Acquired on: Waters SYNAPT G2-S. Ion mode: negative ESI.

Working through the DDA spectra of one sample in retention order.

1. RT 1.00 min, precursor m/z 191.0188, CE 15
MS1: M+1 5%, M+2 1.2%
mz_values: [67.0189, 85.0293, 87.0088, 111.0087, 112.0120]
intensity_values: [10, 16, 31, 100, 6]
ion: ["C4H3O- (C2H4O6 lost)", "C4H5O2- (C2H2O5 lost)", "C3H3O3- (C3H4O4 lost)", "C5H3O3- (CH4O4 lost)", null]
What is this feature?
Citric acid, C6H8O7, [M-H]-, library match (level 2). SMILES O=C(O)CC(O)(CC(=O)O)C(=O)O

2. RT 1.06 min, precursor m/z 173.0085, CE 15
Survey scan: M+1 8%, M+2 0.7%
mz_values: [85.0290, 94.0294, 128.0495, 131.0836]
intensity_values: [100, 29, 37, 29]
ion: ["C4H5O2- (C2O4 lost)", null, null, null]
What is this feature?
Ion C6H5O6-, likely [M-H]- of C6H6O6; structure open.
Structure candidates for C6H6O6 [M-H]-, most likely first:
- 43% Aconitic acid, O=C(O)C=C(CC(=O)O)C(=O)O
- 4% carboxyoxycarbonyl 2-methylprop-2-enoate, C=C(C)C(=O)OC(=O)OC(=O)O
- 53% none of these

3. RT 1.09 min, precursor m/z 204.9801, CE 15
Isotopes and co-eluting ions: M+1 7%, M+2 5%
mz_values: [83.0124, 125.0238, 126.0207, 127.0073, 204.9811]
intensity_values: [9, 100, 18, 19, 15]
ion: [null, "C6H5O3- (SO3 lost)", null, null, "C6H5O6S- precursor"]
Annotation?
Ion C6H5O6S-, likely [M-H]- of C6H6O6S; structure open.
Structure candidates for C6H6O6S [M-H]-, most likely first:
- 16% O=S(=O)(O)Oc1cc(O)cc(O)c1
- 84% none of these

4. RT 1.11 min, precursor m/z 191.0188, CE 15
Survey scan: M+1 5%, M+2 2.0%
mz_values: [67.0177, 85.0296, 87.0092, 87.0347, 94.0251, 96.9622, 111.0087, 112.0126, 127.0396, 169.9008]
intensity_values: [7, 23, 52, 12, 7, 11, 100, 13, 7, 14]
ion: [null, "C4H5O2- (C2H2O5 lost)", "C3H3O3- (C3H4O4 lost)", null, null, null, "C5H3O3- (CH4O4 lost)", null, null, null]
Identity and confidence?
Formula C6H8O7, ion [M-H]-. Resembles Citric acid (C(O)(CC(=O)O)(CC(=O)O)C(=O)O) but not peak for peak; possibly an isomer.

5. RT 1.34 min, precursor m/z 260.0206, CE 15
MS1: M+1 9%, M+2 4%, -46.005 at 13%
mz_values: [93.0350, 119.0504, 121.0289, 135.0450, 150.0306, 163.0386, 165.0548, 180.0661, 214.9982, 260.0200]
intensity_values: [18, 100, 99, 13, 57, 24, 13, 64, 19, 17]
ion: ["C6H5O- (C3H5NO5S lost)", "C8H7O- (CH3NO5S lost)", "C7H5O2- (C2H5NO4S lost)", "C8H7O2- (CH3NO4S lost)", null, null, "C9H9O3- (HNO3S lost)", "C9H10NO3- (SO3 lost)", null, null]
Which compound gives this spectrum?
Ion formula C9H10NO6S-; adduct and structure open.

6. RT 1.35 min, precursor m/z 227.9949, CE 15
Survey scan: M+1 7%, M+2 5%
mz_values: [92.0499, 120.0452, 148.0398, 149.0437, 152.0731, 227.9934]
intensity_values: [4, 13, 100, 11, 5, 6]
ion: ["C6H6N- (C2O5S lost)", "C7H6NO- (CO4S lost)", "C8H6NO2- (SO3 lost)", null, null, null]
Best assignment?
Ion C8H6NO5S-, likely [M-H]- of C8H7NO5S; structure open.
Structure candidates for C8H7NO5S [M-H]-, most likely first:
- 22% (2-oxo-1,3-dihydroindol-5-yl) hydrogen sulfate, O=C1Cc2cc(OS(=O)(=O)O)ccc2N1
- 7% (5-hydroxy-1H-indol-6-yl) hydrogen sulfate, O=S(=O)(O)Oc1cc2[nH]ccc2cc1O
- 4% O=C1Cc2ccc(OS(=O)(=O)O)cc2N1 (in silico)
- 67% none of these

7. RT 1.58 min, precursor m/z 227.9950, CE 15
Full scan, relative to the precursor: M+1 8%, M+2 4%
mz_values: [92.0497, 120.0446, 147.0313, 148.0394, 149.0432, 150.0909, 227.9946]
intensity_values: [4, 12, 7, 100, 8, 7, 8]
ion: ["C6H6N- (C2O5S lost)", "C7H6NO- (CO4S lost)", null, "C8H6NO2- (SO3 lost)", null, null, null]
Identity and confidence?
Ion C8H6NO5S-, likely [M-H]- of C8H7NO5S; structure open.
Structure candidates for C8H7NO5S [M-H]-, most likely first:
- 22% (2-oxo-1,3-dihydroindol-5-yl) hydrogen sulfate, O=C1Cc2cc(OS(=O)(=O)O)ccc2N1
- 7% (5-hydroxy-1H-indol-6-yl) hydrogen sulfate, O=S(=O)(O)Oc1cc2[nH]ccc2cc1O
- 4% O=C1Cc2ccc(OS(=O)(=O)O)cc2N1 (in silico)
- 67% none of these

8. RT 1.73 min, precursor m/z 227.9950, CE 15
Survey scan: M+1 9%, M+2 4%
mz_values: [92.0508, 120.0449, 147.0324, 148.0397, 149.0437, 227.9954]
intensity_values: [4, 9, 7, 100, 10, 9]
ion: ["C6H6N- (C2O5S lost)", "C7H6NO- (CO4S lost)", null, "C8H6NO2- (SO3 lost)", null, "C8H6NO5S- precursor"]
Which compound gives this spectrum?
Ion C8H6NO5S-, likely [M-H]- of C8H7NO5S; structure open.
Structure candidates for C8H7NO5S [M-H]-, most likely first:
- 22% (2-oxo-1,3-dihydroindol-5-yl) hydrogen sulfate, O=C1Cc2cc(OS(=O)(=O)O)ccc2N1
- 7% (5-hydroxy-1H-indol-6-yl) hydrogen sulfate, O=S(=O)(O)Oc1cc2[nH]ccc2cc1O
- 4% O=C1Cc2ccc(OS(=O)(=O)O)cc2N1 (in silico)
- 67% none of these

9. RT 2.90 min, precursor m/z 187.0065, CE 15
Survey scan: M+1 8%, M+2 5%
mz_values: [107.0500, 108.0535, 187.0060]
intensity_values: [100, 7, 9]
ion: ["C7H7O- (SO3 lost)", null, "C7H7O4S- precursor"]
What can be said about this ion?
Ion formula C7H7O4S-; adduct and structure open. Likely class: Organic sulfuric acids and derivatives.

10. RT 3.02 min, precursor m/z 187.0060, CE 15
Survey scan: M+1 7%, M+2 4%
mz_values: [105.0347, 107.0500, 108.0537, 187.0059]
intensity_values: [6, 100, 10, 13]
ion: ["C7H5O- (H2O3S lost)", "C7H7O- (SO3 lost)", null, "C7H7O4S- precursor"]
What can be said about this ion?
Ion formula C7H7O4S-; adduct and structure open. Likely class: Organic sulfuric acids and derivatives.

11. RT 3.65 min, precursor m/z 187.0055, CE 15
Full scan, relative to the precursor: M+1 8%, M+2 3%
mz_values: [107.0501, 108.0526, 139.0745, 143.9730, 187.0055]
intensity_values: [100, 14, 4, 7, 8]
ion: ["C7H7O- (SO3 lost)", null, null, null, "C7H7O4S- precursor"]
Which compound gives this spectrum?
Ion C7H7O4S-, likely [M-H]- of C7H8O4S; structure open.
Structure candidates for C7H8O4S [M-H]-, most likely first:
- 7% p-Cresol sulfate, Cc1ccc(OS(=O)(=O)O)cc1
- 7% o-cresol sulfate, Cc1ccccc1OS(=O)(=O)O
- 3% (2,5-dihydroxyphenyl)methanesulfinic acid, O=S(O)Cc1cc(O)ccc1O
- 83% none of these
